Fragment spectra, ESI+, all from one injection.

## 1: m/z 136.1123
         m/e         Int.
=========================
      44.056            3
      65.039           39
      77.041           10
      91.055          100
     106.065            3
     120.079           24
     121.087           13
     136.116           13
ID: The ion is C9H14N+. Likely class: Benzene and substituted derivatives. Estimated probability 1.00. RT = 42 s.
Fragment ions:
91.055: C7H7+
65.039: C5H5+

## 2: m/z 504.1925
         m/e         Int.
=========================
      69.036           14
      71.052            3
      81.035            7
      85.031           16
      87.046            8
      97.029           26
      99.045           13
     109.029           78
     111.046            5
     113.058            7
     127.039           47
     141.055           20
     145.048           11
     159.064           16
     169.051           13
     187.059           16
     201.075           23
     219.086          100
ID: C18H34NO15+; most likely C18H30O15 as [M+NH4]+. No structure assigned. Estimated probability 0.95. RT = 58 s.
Fragment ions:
219.086: C9H15O6+
201.075: C9H13O5+
187.059: C8H11O5+
169.051: C8H9O4+
145.048: C6H9O4+
141.055: C7H9O3+
127.039: C6H7O3+
113.058: C6H9O2+
109.029: C6H5O2+
99.045: C5H7O2+
97.029: C5H5O2+
81.035: C5H5O+

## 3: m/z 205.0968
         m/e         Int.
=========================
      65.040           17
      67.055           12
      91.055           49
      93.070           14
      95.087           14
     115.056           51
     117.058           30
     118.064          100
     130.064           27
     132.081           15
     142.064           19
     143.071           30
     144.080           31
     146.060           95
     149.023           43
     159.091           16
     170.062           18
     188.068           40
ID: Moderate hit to Tryptophan, c1cccc2[nH]cc(CC(N)C(=O)O)c12; C11H12N2O2 as [M+H]+. The formula is firmer than the structure. Compound class: Organoheterocyclic compounds > Indoles and derivatives. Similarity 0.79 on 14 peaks. RT = 131 s.
Fragment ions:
159.091: C10H11N2+
146.060: C9H8NO+
144.080: C10H10N+
142.064: C10H8N+
132.081: C9H10N+
118.064: C8H8N+
115.056: C9H7+
91.055: C7H7+

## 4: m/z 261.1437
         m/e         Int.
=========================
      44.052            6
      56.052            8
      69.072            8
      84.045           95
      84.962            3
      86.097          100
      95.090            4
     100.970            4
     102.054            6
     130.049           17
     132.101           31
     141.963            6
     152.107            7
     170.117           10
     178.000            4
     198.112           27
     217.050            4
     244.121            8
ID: Formula C11H20N2O5, ion [M+H]+. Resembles gamma-Glutamylleucine (CC(C)CC(N=C(O)CCC(N)C(=O)O)C(=O)O) but not peak for peak; possibly an isomer. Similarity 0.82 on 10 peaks. RT = 132 s.
Fragment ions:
198.112: C10H16NO3+
170.117: C9H16NO2+
152.107: C9H14NO+
132.101: C6H14NO2+
130.049: C5H8NO3+
102.054: C4H8NO2+
86.097: C5H12N+
84.045: C4H6NO+

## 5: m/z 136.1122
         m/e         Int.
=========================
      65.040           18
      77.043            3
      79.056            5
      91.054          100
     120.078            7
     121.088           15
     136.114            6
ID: The ion is C9H14N+. Likely class: Benzene and substituted derivatives. Estimated probability 1.00. RT = 132 s.
Fragment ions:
91.054: C7H7+
79.056: C6H7+
65.040: C5H5+

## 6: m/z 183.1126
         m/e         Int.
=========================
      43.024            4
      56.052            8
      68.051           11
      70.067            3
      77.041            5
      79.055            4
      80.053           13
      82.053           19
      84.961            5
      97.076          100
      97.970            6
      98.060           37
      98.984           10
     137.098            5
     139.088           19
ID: The ion is C9H15N2O2+. Estimated probability 0.99. RT = 133 s.
Fragment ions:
139.088: C7H11N2O+
98.060: C5H8NO+
97.076: C5H9N2+
68.051: C4H6N+

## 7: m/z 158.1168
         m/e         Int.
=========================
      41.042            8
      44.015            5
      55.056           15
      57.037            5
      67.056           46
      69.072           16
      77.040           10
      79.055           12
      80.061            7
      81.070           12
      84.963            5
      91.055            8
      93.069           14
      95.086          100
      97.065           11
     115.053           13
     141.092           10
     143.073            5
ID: The ion is C8H16NO2+. Estimated probability 1.00. RT = 140 s.
Fragment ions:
141.092: C8H13O2+
97.065: C6H9O+
95.086: C7H11+
93.069: C7H9+
91.055: C7H7+
81.070: C6H9+
79.055: C6H7+
67.056: C5H7+

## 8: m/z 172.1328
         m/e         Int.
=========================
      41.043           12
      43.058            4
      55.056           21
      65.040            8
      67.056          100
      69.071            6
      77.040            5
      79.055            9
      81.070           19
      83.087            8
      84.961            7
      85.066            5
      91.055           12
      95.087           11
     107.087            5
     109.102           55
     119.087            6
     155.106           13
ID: The ion is C9H18NO2+. Estimated probability 1.00. RT = 162 s.
Fragment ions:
155.106: C9H15O2+
119.087: C9H11+
109.102: C8H13+
107.087: C8H11+
95.087: C7H11+
91.055: C7H7+
85.066: C5H9O+
83.087: C6H11+
81.070: C6H9+
79.055: C6H7+
77.040: C6H5+
69.071: C5H9+
67.056: C5H7+
65.040: C5H5+

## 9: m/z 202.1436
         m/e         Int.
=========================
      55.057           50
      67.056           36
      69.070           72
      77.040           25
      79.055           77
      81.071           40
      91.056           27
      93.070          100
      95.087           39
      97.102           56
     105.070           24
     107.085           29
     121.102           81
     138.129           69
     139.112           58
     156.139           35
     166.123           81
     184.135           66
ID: The ion is C10H20NO3+. Likely class: Fatty Acyls. Estimated probability 1.00. RT = 199 s.
Fragment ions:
166.123: C10H16NO+
156.139: C9H18NO+
139.112: C9H15O+
138.129: C9H16N+
121.102: C9H13+
107.085: C8H11+
105.070: C8H9+
97.102: C7H13+
95.087: C7H11+
93.070: C7H9+
81.071: C6H9+
79.055: C6H7+
77.040: C6H5+
69.070: C5H9+
67.056: C5H7+

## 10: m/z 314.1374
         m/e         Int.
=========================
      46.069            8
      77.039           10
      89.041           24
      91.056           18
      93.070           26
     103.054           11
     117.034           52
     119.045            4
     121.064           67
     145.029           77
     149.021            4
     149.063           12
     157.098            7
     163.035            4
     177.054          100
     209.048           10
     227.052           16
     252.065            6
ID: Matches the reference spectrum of feruloyltyramine. Formula C18H19NO4, ion [M+H]+, structure COc1cc(C=CC(=O)NCCc2ccc(O)cc2)ccc1O. (Benzenoids > Phenols). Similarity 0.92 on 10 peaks. RT = 211 s.
Fragment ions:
177.054: C10H9O3+ feruloyl acylium
145.029: C9H5O2+
121.064: C8H9O+
117.034: C8H5O+
103.054: C8H7+
93.070: C7H9+
91.056: C7H7+ benzyl/tropylium
77.039: C6H5+ phenyl

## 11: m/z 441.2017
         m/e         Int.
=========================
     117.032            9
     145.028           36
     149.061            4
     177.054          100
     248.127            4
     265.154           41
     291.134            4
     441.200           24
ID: C24H28N2O6, seen as [M+H]+. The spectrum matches Diferuloyl putrescine, COc1cc(C=CC(=O)NCCCCNC(=O)C=Cc2ccc(O)c(OC)c2)ccc1O (MSI level 2). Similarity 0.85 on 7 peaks. RT = 212 s.
Fragment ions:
441.200: precursor
291.134: C15H19N2O4+
265.154: C14H21N2O3+
248.127: C14H18NO3+
177.054: C10H9O3+ feruloyl acylium
149.061: C9H9O2+
145.028: C9H5O2+
117.032: C8H5O+

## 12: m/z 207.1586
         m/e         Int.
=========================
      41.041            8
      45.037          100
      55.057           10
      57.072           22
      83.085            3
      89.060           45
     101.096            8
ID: Putatively Triethylene glycol monobutyl ether (C10H22O4, [M+H]+): CCCCOCCOCCOCCO. Class: Organic oxygen compounds > Organooxygen compounds. RT = 214 s.
Fragment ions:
101.096: C6H13O+
89.060: C4H9O2+

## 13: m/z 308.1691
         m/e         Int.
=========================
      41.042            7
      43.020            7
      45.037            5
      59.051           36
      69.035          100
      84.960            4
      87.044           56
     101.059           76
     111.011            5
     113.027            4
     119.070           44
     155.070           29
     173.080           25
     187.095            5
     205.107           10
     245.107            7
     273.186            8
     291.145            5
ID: C13H26NO7+; most likely C13H22O7 as [M+NH4]+. No structure assigned. Likely class: Carboxylic acids and derivatives. Estimated probability 0.98. RT = 218 s.
Fragment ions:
291.145: C13H23O7+
205.107: C9H17O5+
173.080: C8H13O4+
155.070: C8H11O3+
119.070: C5H11O3+
101.059: C5H9O2+
87.044: C4H7O2+
69.035: C4H5O+
59.051: C3H7O+
Chance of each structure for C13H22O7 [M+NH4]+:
COC(=O)CC(C)OC(=O)CC(C)OC(=O)CC(C)O 0.46
not listed 0.54

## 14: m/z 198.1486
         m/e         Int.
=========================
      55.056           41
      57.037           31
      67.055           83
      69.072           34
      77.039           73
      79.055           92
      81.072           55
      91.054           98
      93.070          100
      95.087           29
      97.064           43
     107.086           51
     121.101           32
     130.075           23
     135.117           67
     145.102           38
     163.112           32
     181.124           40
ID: The ion is C11H20NO2+. Estimated probability 1.00. RT = 222 s.
Fragment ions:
181.124: C11H17O2+
163.112: C11H15O+
145.102: C11H13+
135.117: C10H15+
121.101: C9H13+
107.086: C8H11+
97.064: C6H9O+
95.087: C7H11+
93.070: C7H9+
91.054: C7H7+
79.055: C6H7+
77.039: C6H5+
67.055: C5H7+

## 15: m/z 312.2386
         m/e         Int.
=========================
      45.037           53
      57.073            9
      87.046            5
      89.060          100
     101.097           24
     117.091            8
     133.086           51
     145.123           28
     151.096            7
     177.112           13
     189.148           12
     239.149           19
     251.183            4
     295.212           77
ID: C14H34NO6+; most likely C14H30O6 as [M+NH4]+. No structure assigned. Estimated probability 0.93. RT = 229 s.
Fragment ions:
295.212: C14H31O6+
239.149: C10H23O6+
151.096: C6H15O4+
145.123: C8H17O2+
133.086: C6H13O3+
117.091: C6H13O2+
101.097: C6H13O+
89.060: C4H9O2+
Chance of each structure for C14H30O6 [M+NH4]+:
2-[2-[2-[2-(2-butoxyethoxy)ethoxy]ethoxy]ethoxy]ethanol, CCCCOCCOCCOCCOCCOCCO 0.46
not listed 0.54

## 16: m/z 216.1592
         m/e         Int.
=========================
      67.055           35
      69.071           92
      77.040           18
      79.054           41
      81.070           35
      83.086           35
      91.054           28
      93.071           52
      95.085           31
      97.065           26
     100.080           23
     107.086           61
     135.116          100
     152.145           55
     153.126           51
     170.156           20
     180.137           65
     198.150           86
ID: C11H22NO3+; most likely C11H21NO3 as [M+H]+. No structure assigned. Likely class: Fatty Acyls. Estimated probability 1.00. RT = 234 s.
Fragment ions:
198.150: C11H20NO2+
180.137: C11H18NO+
153.126: C10H17O+
152.145: C10H18N+
135.116: C10H15+
107.086: C8H11+
97.065: C6H9O+
95.085: C7H11+
93.071: C7H9+
91.054: C7H7+
83.086: C6H11+
81.070: C6H9+
79.054: C6H7+
77.040: C6H5+
69.071: C5H9+
67.055: C5H7+
Chance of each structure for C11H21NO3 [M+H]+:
11-amino-11-oxoundecanoic acid, NC(=O)CCCCCCCCCC(=O)O (in silico) 0.18
not listed 0.82

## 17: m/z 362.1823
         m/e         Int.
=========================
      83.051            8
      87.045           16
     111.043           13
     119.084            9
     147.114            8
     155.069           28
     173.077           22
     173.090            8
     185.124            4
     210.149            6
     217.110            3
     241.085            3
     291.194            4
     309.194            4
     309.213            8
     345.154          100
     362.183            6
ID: C16H28NO8+; most likely C16H24O8 as [M+NH4]+. No structure assigned. Likely class: Carboxylic acids and derivatives. Estimated probability 0.94. RT = 241 s.
Fragment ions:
362.183: precursor
345.154: C16H25O8+
210.149: C12H20NO2+
155.069: C8H11O3+
111.043: C6H7O2+
87.045: C4H7O2+
83.051: C5H7O+
Chance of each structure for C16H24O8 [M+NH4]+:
1,4,11,14-tetraoxacycloicosane-5,10,15,20-tetrone, O=C1CCCCC(=O)OCCOC(=O)CCCCC(=O)OCCO1 0.32
1,6,11,16-tetraoxacycloicosane-2,5,12,15-tetrone, O=C1CCC(=O)OCCCCOC(=O)CCC(=O)OCCCCO1 0.03
not listed 0.65

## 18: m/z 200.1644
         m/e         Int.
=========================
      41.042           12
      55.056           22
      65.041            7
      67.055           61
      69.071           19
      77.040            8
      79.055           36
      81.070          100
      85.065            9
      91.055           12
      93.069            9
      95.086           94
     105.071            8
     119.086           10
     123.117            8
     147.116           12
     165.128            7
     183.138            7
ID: The ion is C11H22NO2+. Estimated probability 0.98. RT = 244 s.
Fragment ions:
183.138: C11H19O2+
165.128: C11H17O+
147.116: C11H15+
123.117: C9H15+
119.086: C9H11+
105.071: C8H9+
95.086: C7H11+
93.069: C7H9+
91.055: C7H7+
85.065: C5H9O+
81.070: C6H9+
79.055: C6H7+
77.040: C6H5+
69.071: C5H9+
67.055: C5H7+

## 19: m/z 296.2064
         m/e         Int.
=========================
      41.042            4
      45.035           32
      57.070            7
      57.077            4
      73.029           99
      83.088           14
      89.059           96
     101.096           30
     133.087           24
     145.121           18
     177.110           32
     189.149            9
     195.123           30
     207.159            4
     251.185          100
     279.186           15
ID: C13H30NO6+; most likely C13H26O6 as [M+NH4]+. No structure assigned. Estimated probability 0.91. RT = 251 s.
Fragment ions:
251.185: C12H27O5+
207.159: C10H23O4+
195.123: C8H19O5+
189.149: C10H21O3+
145.121: C8H17O2+
133.087: C6H13O3+
101.096: C6H13O+
89.059: C4H9O2+
73.029: C3H5O2+
57.070: C4H9+
Chance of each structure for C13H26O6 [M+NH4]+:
CCCCOCCOCCOCCOCCOC=O (in silico) 0.22
not listed 0.78

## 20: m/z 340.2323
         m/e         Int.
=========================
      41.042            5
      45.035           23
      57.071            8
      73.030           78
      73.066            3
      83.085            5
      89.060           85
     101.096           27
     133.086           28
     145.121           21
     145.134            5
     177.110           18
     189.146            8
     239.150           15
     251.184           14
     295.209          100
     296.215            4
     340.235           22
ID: C15H34NO7+; most likely C15H30O7 as [M+NH4]+. No structure assigned. Estimated probability 0.92. RT = 254 s.
Fragment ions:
340.235: precursor
295.209: C14H31O6+
251.184: C12H27O5+
239.150: C10H23O6+
133.086: C6H13O3+
101.096: C6H13O+
89.060: C4H9O2+
83.085: C6H11+
73.030: C3H5O2+
57.071: C4H9+
Chance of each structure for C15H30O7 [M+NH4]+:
CCCCOCCOCCOCCOCCOCCOC=O (in silico) 0.23
not listed 0.77

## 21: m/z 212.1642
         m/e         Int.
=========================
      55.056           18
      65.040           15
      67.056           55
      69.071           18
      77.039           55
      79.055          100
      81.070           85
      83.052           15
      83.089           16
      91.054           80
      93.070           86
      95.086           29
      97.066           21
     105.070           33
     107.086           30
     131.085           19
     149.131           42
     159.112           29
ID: The ion is C12H22NO2+. Estimated probability 1.00. RT = 257 s.
Fragment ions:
149.131: C11H17+
131.085: C10H11+
107.086: C8H11+
105.070: C8H9+
97.066: C6H9O+
95.086: C7H11+
93.070: C7H9+
91.054: C7H7+
81.070: C6H9+
79.055: C6H7+
77.039: C6H5+
69.071: C5H9+
67.056: C5H7+
65.040: C5H5+

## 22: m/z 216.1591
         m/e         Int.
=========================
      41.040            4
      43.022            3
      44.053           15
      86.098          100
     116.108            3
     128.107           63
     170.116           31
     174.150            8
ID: [M+H]+ of Ethyl 3-(N-butylacetamido)propionate (C11H21NO3); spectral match. CCCCN(CCC(=O)OCC)C(C)=O. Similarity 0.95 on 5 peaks. RT = 261 s.
Fragment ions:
174.150: C9H20NO2+
128.107: C7H14NO+
116.108: C6H14NO+
86.098: C5H12N+

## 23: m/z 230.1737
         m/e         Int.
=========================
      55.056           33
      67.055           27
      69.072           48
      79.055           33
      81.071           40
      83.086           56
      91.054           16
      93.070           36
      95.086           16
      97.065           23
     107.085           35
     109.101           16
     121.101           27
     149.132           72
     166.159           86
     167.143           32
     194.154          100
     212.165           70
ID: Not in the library, but it fragments like Dodecanedioic acid (O=C(O)CCCCCCCCCCC(=O)O) offset by -0.9840 = +HN -O. (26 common, 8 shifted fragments) Likely C12H23NO3, observed as [M+H]+. Suggests O replaced by NH (such as acid to amide). Treat the relationship as a lead only. RT = 266 s.
Fragment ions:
212.165: C12H22NO2+
194.154: C12H20NO+
167.143: C11H19O+
166.159: C11H20N+
149.132: C11H17+
121.101: C9H13+
109.101: C8H13+
107.085: C8H11+
97.065: C6H9O+
95.086: C7H11+
93.070: C7H9+
91.054: C7H7+
83.086: C6H11+
81.071: C6H9+
79.055: C6H7+
67.055: C5H7+

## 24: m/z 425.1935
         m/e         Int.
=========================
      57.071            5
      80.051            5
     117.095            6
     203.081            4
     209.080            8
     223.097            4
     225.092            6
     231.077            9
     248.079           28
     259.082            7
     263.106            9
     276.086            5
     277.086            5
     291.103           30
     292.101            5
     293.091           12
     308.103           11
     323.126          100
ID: The ion is C25H29O6+. Estimated probability 0.97. RT = 273 s.
Fragment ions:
323.126: C20H19O4+
291.103: C19H15O3+
277.086: C18H13O3+
263.106: C18H15O2+
225.092: C15H13O2+
223.097: C12H15O4+
209.080: C11H13O4+

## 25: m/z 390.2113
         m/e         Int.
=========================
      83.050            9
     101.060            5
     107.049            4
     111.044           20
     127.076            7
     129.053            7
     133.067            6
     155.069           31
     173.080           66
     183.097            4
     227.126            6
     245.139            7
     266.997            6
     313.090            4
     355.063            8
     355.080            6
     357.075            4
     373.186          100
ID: C18H32NO8+; most likely C18H28O8 as [M+NH4]+. No structure assigned. Likely class: Carboxylic acids and derivatives. Estimated probability 0.97. RT = 283 s.
Fragment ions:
373.186: C18H29O8+
245.139: C12H21O5+
173.080: C8H13O4+
155.069: C8H11O3+
127.076: C7H11O2+
111.044: C6H7O2+
101.060: C5H9O2+
83.050: C5H7O+
Chance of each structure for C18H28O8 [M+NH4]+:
O=C1CCCCC(=O)OCCOC(=O)CCCCC(=O)OCCCCO1 (in silico) 0.11
not listed 0.89

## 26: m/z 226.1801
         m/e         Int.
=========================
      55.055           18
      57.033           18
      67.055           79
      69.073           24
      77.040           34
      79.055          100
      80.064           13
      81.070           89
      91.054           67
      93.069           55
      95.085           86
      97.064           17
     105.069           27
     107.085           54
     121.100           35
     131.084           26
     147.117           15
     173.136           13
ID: The ion is C13H24NO2+. Estimated probability 1.00. RT = 287 s.
Fragment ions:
147.117: C11H15+
121.100: C9H13+
107.085: C8H11+
105.069: C8H9+
97.064: C6H9O+
95.085: C7H11+
93.069: C7H9+
91.054: C7H7+
81.070: C6H9+
79.055: C6H7+
77.040: C6H5+
67.055: C5H7+
57.033: C3H5O+
55.055: C4H7+

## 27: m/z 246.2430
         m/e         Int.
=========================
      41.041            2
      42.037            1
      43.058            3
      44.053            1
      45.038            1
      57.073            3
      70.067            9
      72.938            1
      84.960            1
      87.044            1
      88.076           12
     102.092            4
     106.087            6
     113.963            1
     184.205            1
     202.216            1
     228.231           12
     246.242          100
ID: The ion is C14H32NO2+. Estimated probability 1.00. RT = 290 s.
Fragment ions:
246.242: precursor
228.231: C14H30NO+
202.216: C12H28NO+
184.205: C12H26N+
87.044: C4H7O2+

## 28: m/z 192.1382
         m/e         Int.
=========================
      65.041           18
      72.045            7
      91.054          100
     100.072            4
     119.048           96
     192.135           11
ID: The ion is C12H18NO+. Estimated probability 1.00. RT = 293 s.
Fragment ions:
119.048: C8H7O+
91.054: C7H7+
72.045: C3H6NO+

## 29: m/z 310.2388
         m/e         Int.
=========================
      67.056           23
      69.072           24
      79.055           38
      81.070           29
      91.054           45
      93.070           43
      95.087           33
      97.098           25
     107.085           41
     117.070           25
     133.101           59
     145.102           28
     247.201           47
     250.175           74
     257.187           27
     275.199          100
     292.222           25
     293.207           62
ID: The ion is C18H32NO3+. Estimated probability 0.93. RT = 306 s.
Fragment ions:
275.199: C18H27O2+
145.102: C11H13+
133.101: C10H13+
117.070: C9H9+
107.085: C8H11+
95.087: C7H11+
93.070: C7H9+
91.054: C7H7+
81.070: C6H9+
79.055: C6H7+
Chance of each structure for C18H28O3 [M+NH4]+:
17beta-Hydroxy-2-oxa-5alpha-androstan-3-one, CC12CCC3C(CCC4CC(=O)OCC43C)C1CCC2O 0.15
not listed 0.85

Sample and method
Acquired on: TripleTOF 5600
Method: positive mode, TripleTOF 5600
Run type: pooled QC
Data set: Nitrogen deposition soil samples
Keywords: untargeted soil metabolomics
Accession: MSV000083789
